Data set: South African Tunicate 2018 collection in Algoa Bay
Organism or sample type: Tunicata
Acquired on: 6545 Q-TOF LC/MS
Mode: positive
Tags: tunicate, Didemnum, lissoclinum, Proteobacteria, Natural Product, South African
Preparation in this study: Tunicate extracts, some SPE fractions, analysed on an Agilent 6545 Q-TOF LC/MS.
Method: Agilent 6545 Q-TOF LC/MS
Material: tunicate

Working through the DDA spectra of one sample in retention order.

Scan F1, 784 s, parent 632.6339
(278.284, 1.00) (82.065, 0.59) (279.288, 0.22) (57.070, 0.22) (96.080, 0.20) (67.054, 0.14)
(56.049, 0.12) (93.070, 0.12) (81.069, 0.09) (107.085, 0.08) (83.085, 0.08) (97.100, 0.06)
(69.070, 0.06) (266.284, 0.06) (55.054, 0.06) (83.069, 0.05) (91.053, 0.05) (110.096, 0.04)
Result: Likely formula C42H83NO3 ([M+H-H2O]+, ion C42H82NO2+).
Assigned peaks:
  278.284: C19H36N+
  266.284: C18H36N+
  110.096: C7H12N+
  107.085: C8H11+
  97.100: C7H13+
  96.080: C6H10N+
  93.070: C7H9+
  91.053: C7H7+
  83.085: C6H11+
  82.065: C5H8N+
  81.069: C6H9+
  69.070: C5H9+
  67.054: C5H7+
  57.070: C4H9+
  56.049: C3H6N+
  55.054: C4H7+

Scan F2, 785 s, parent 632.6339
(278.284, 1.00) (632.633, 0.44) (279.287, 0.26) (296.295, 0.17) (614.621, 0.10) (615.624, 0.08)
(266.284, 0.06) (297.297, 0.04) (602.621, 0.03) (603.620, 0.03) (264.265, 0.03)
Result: Likely formula C42H83NO3 ([M+H-H2O]+, ion C42H82NO2+). Likely class: Sphingolipids.
Assigned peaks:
  632.633: precursor
  614.621: C42H80NO+
  296.295: C19H38NO+
  278.284: C19H36N+
  266.284: C18H36N+

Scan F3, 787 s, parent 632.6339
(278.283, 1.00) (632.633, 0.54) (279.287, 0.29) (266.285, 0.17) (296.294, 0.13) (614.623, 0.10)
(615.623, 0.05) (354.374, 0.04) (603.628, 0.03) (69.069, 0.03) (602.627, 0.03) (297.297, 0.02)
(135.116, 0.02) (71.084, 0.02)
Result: Likely formula C42H83NO3 ([M+H-H2O]+, ion C42H82NO2+).
Assigned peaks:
  632.633: precursor
  614.623: C42H80NO+
  296.294: C19H38NO+
  278.283: C19H36N+
  266.285: C18H36N+

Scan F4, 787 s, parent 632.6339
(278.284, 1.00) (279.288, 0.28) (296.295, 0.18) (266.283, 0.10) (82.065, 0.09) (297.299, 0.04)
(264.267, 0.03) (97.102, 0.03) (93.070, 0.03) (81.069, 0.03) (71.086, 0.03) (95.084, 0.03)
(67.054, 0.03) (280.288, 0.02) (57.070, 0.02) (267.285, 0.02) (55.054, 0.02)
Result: Likely formula C42H83NO3 ([M+H-H2O]+, ion C42H82NO2+).
Assigned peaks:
  296.295: C19H38NO+
  278.284: C19H36N+
  266.283: C18H36N+
  82.065: C5H8N+

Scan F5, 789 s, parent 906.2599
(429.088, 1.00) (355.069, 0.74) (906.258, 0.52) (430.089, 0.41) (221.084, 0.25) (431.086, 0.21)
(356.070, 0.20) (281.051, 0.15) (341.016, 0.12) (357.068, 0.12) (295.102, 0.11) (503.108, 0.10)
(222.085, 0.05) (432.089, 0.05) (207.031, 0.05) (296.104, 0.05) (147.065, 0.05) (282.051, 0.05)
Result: Unassigned.

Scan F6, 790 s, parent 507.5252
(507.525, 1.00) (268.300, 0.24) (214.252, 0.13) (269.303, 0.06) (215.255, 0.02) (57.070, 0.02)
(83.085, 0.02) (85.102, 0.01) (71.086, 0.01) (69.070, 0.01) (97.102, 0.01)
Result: Composition C33H67N2O+; not identified further.
Assigned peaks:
  507.525: precursor
  268.300: C18H38N+
  214.252: C14H32N+
  85.102: C6H13+
  83.085: C6H11+
  71.086: C5H11+
  57.070: C4H9+

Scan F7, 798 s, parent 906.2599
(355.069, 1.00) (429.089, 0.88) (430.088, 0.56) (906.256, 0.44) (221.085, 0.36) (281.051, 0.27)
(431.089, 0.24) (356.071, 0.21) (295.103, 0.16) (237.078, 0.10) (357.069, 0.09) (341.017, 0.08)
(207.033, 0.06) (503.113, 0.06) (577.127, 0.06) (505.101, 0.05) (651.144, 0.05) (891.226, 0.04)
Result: Unknown.

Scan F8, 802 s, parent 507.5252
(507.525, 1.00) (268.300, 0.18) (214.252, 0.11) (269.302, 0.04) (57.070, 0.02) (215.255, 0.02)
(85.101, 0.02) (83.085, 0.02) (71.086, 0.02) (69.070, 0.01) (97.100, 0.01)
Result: Composition C33H67N2O+; not identified further.
Assigned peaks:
  507.525: precursor
  268.300: C18H38N+
  214.252: C14H32N+
  97.100: C7H13+
  85.101: C6H13+
  83.085: C6H11+
  71.086: C5H11+
  69.070: C5H9+
  57.070: C4H9+

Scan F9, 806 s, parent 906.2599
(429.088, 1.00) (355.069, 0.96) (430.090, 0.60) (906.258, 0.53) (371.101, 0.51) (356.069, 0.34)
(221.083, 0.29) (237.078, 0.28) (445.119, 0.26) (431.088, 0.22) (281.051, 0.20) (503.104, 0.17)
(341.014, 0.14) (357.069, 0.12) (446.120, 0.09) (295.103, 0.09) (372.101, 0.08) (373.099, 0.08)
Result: Unassigned.

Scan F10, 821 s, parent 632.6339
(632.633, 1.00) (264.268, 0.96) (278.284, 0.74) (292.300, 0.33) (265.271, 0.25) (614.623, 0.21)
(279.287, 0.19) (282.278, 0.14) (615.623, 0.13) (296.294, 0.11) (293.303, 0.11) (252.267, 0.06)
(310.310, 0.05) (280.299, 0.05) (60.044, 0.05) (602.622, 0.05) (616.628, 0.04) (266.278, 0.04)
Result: Fragments are those of a ceramide. Mass fits Cer 42:1;O2, C42H83NO3, as [M+H-H2O]+.
Assigned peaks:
  632.633: precursor
  614.623: C42H80NO+
  602.622: C41H80NO+
  310.310: C20H40NO+
  296.294: C19H38NO+
  292.300: C20H38N+
  282.278: C18H36NO+
  280.299: C19H38N+
  278.284: C19H36N+
  264.268: C18H34N+
  252.267: C17H34N+
  60.044: C2H6NO+

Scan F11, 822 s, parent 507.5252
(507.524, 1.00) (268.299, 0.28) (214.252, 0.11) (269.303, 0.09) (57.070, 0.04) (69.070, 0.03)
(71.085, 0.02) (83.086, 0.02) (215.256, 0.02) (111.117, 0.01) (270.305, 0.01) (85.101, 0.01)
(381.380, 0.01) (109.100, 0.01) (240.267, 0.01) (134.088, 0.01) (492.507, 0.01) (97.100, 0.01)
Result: Likely formula C33H66N2O ([M+H]+, ion C33H67N2O+).
Assigned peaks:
  507.524: precursor
  268.299: C18H38N+
  214.252: C14H32N+
  111.117: C8H15+
  83.086: C6H11+
  71.085: C5H11+
  69.070: C5H9+
  57.070: C4H9+
Ranked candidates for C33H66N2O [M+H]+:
  CCCCCCCCC=CCCCCCCCCNC(=O)NCCCCCCCCCCCCCC (in silico), p=20%
  other, p=80%

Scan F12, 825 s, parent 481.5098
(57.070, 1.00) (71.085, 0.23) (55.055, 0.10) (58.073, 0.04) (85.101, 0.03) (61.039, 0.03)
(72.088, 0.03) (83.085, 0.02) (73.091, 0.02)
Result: Composition C31H65N2O+; not identified further.
Assigned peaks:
  71.085: C5H11+
  57.070: C4H9+
  55.055: C4H7+

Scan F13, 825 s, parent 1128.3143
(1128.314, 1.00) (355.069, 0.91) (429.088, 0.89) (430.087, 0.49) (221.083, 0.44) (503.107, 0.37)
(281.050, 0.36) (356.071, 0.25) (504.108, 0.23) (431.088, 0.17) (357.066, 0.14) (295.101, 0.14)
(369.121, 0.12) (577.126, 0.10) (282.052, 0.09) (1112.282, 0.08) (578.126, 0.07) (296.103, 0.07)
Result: Unassigned.

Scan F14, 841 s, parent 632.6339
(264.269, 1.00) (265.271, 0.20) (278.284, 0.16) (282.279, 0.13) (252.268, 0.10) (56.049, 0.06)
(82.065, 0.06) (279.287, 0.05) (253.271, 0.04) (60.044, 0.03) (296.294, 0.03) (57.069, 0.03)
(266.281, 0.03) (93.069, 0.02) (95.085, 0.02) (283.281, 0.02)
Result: Fragments are those of a ceramide. Mass fits Cer 18:1;O2/24:0, C42H83NO3, as [M+H-H2O]+. Double-bond positions are not determined.
Assigned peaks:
  282.279: C18H36NO+
  278.284: C19H36N+
  264.269: C18H34N+
  252.268: C17H34N+
  82.065: C5H8N+
  56.049: C3H6N+

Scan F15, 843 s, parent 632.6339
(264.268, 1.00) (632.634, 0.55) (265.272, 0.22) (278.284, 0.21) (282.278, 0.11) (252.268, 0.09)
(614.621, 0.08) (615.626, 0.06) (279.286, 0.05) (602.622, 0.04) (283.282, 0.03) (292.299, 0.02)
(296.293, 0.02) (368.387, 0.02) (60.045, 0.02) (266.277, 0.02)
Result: [M+H-H2O]+ of Cer 18:1;O2/24:0, C42H83NO3 (rule-based lipid annotation).
Assigned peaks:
  632.634: precursor
  614.621: C42H80NO+
  282.278: C18H36NO+
  278.284: C19H36N+
  264.268: C18H34N+
  252.268: C17H34N+

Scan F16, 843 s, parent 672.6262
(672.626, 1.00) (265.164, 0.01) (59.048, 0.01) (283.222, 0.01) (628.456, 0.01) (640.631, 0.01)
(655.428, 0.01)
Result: Unassigned.

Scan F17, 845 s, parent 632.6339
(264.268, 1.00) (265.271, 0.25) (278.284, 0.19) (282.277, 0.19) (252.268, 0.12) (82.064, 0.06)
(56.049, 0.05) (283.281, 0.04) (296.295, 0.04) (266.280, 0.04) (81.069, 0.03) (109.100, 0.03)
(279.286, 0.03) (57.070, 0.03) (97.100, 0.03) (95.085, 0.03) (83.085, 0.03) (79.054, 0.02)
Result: Head-group and chain ions give ceramide: Cer 18:1;O2/24:0, C42H83NO3, [M+H-H2O]+.
Assigned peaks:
  282.277: C18H36NO+
  278.284: C19H36N+
  264.268: C18H34N+
  252.268: C17H34N+
  82.064: C5H8N+
  56.049: C3H6N+

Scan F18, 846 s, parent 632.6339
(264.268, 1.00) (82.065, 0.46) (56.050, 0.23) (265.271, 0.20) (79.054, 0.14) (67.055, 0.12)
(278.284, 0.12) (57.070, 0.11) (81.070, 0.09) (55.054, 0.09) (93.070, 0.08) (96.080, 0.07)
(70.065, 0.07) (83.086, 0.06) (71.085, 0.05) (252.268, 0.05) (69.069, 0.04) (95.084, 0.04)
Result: [M+H-H2O]+ of Cer 18:1;O2/24:0, C42H83NO3 (rule-based lipid annotation).
Assigned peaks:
  278.284: C19H36N+
  264.268: C18H34N+
  252.268: C17H34N+
  96.080: C6H10N+
  95.084: C7H11+
  93.070: C7H9+
  83.086: C6H11+
  82.065: C5H8N+
  81.070: C6H9+
  79.054: C6H7+
  71.085: C5H11+
  70.065: C4H8N+
  69.069: C5H9+
  67.055: C5H7+
  57.070: C4H9+
  56.050: C3H6N+
  55.054: C4H7+

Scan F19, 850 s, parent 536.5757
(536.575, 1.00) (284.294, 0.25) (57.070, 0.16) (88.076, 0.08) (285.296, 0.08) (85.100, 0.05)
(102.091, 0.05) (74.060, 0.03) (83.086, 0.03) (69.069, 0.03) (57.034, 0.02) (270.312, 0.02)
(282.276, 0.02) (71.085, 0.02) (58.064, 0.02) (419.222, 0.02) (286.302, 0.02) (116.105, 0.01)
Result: Likely formula C36H73NO ([M+H]+, ion C36H74NO+). Likely class: Fatty Acyls.
Assigned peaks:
  536.575: precursor
  284.294: C18H38NO+
  102.091: C5H12NO+
  88.076: C4H10NO+
  85.100: C6H13+
  83.086: C6H11+
  74.060: C3H8NO+
  71.085: C5H11+
  69.069: C5H9+
  58.064: C3H8N+
  57.070: C4H9+
Ranked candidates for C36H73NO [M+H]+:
  N-octadecyloctadecanamide, CCCCCCCCCCCCCCCCCCNC(=O)CCCCCCCCCCCCCCCCC, p=30%
  CCCCCCCCCCCCCCCCCCNC(=O)CCCCCCCCCCCCCCC(C)C (in silico), p=5%
  16-methyl-N-(16-methylheptadecyl)heptadecanamide, CC(C)CCCCCCCCCCCCCCCNC(=O)CCCCCCCCCCCCCCC(C)C, p=5%
  other, p=60%

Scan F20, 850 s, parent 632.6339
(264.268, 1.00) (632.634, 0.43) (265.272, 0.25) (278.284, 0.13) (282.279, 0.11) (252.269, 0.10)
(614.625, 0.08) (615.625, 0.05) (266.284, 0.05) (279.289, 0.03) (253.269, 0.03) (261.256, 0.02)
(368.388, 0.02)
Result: Fragments are those of a ceramide. Mass fits Cer 18:1;O2/24:0, C42H83NO3, as [M+H-H2O]+. Double-bond positions are not determined.
Assigned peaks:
  632.634: precursor
  282.279: C18H36NO+
  278.284: C19H36N+
  266.284: C18H36N+
  264.268: C18H34N+
  252.269: C17H34N+

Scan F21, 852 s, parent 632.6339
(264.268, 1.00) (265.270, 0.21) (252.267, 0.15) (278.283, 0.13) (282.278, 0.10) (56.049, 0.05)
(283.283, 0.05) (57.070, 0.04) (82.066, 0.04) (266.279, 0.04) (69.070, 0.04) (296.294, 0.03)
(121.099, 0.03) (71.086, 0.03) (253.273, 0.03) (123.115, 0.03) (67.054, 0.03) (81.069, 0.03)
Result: Fragments are those of a ceramide. Mass fits Cer 18:1;O2/24:0, C42H83NO3, as [M+H-H2O]+. Double-bond positions are not determined.
Assigned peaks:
  282.278: C18H36NO+
  278.283: C19H36N+
  264.268: C18H34N+
  252.267: C17H34N+
  82.066: C5H8N+
  57.070: C4H9+
  56.049: C3H6N+

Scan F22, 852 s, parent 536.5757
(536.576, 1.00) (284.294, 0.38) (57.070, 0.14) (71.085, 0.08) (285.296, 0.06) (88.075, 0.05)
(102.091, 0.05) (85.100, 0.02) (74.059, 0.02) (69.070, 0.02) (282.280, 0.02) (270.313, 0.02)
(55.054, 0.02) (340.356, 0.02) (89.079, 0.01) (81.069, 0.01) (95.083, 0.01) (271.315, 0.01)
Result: Likely formula C36H73NO ([M+H]+, ion C36H74NO+). Likely class: Fatty Acyls.
Assigned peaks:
  536.576: precursor
  340.356: C22H46NO+
  284.294: C18H38NO+
  102.091: C5H12NO+
  88.075: C4H10NO+
  71.085: C5H11+
  69.070: C5H9+
  57.070: C4H9+
  55.054: C4H7+
Ranked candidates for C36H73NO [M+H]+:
  N-octadecyloctadecanamide, CCCCCCCCCCCCCCCCCCNC(=O)CCCCCCCCCCCCCCCCC, p=30%
  CCCCCCCCCCCCCCCCCCNC(=O)CCCCCCCCCCCCCCC(C)C (in silico), p=6%
  other, p=64%

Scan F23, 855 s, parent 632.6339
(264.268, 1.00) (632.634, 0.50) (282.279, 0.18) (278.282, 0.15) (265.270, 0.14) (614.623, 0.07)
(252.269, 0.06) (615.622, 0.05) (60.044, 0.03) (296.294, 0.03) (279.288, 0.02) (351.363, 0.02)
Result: Head-group and chain ions give ceramide: Cer 18:1;O2/24:0, C42H83NO3, [M+H-H2O]+. Double-bond positions are not determined.
Assigned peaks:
  632.634: precursor
  614.623: C42H80NO+
  282.279: C18H36NO+
  278.282: C19H36N+
  264.268: C18H34N+
  252.269: C17H34N+

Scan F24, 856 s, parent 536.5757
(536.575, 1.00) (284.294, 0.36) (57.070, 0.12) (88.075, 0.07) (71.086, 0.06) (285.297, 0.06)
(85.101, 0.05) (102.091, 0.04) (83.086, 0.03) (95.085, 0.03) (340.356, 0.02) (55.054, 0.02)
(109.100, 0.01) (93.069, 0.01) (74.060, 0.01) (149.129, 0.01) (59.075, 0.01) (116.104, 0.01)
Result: Likely formula C36H73NO ([M+H]+, ion C36H74NO+).
Assigned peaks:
  536.575: precursor
  340.356: C22H46NO+
  284.294: C18H38NO+
  102.091: C5H12NO+
  95.085: C7H11+
  88.075: C4H10NO+
  85.101: C6H13+
  83.086: C6H11+
  71.086: C5H11+
  57.070: C4H9+
  55.054: C4H7+
Ranked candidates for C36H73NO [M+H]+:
  N-octadecyloctadecanamide, CCCCCCCCCCCCCCCCCCNC(=O)CCCCCCCCCCCCCCCCC, p=30%
  CCCCCCCCCCCCCCCCCCNC(=O)CCCCCCCCCCCCCCC(C)C (in silico), p=6%
  other, p=64%

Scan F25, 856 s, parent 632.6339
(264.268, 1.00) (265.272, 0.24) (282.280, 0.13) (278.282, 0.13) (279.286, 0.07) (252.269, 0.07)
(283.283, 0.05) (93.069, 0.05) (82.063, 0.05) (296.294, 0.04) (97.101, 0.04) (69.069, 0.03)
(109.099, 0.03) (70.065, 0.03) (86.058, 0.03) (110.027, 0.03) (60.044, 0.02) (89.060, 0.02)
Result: Head-group and chain ions give ceramide: Cer 18:1;O2/24:0, C42H83NO3, [M+H-H2O]+.
Assigned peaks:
  296.294: C19H38NO+
  282.280: C18H36NO+
  278.282: C19H36N+
  264.268: C18H34N+
  252.269: C17H34N+
  93.069: C7H9+

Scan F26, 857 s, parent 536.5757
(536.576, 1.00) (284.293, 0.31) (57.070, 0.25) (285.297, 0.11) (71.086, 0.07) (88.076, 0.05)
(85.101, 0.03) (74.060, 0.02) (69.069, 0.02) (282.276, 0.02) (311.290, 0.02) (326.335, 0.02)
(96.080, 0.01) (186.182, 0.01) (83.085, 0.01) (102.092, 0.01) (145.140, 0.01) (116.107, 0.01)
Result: Likely formula C36H73NO ([M+H]+, ion C36H74NO+).
Assigned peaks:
  536.576: precursor
  284.293: C18H38NO+
  102.092: C5H12NO+
  96.080: C6H10N+
  88.076: C4H10NO+
  85.101: C6H13+
  83.085: C6H11+
  74.060: C3H8NO+
  71.086: C5H11+
  69.069: C5H9+
  57.070: C4H9+
Ranked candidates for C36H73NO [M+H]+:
  N-octadecyloctadecanamide, CCCCCCCCCCCCCCCCCCNC(=O)CCCCCCCCCCCCCCCCC, p=30%
  CCCCCCCCCCCCCCCCCCNC(=O)CCCCCCCCCCCCCCC(C)C (in silico), p=6%
  other, p=64%

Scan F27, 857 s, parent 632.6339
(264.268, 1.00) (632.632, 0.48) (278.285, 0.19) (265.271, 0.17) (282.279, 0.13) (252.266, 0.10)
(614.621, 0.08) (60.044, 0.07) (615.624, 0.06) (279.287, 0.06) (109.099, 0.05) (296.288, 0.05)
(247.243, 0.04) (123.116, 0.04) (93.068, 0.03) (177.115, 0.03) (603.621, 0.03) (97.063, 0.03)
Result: Head-group and chain ions give ceramide: Cer 18:1;O2/24:0, C42H83NO3, [M+H-H2O]+.
Assigned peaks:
  632.632: precursor
  614.621: C42H80NO+
  282.279: C18H36NO+
  278.285: C19H36N+
  264.268: C18H34N+
  60.044: C2H6NO+

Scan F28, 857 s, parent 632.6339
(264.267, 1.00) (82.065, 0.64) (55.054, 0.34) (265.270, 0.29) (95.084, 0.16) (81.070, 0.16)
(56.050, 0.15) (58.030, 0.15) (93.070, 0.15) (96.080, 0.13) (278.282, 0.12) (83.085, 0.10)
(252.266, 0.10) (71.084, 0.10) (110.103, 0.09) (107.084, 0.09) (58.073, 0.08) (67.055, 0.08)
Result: [M+H-H2O]+ of Cer 18:1;O2/24:0, C42H83NO3 (rule-based lipid annotation).
Assigned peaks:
  278.282: C19H36N+
  264.267: C18H34N+
  252.266: C17H34N+
  96.080: C6H10N+
  95.084: C7H11+
  93.070: C7H9+
  83.085: C6H11+
  82.065: C5H8N+
  81.070: C6H9+
  67.055: C5H7+
  56.050: C3H6N+
  55.054: C4H7+

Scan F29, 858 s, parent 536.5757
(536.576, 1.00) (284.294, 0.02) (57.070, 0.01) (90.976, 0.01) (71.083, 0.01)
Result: Composition C36H74NO+; not identified further.
Assigned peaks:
  536.576: precursor
  284.294: C18H38NO+
  57.070: C4H9+
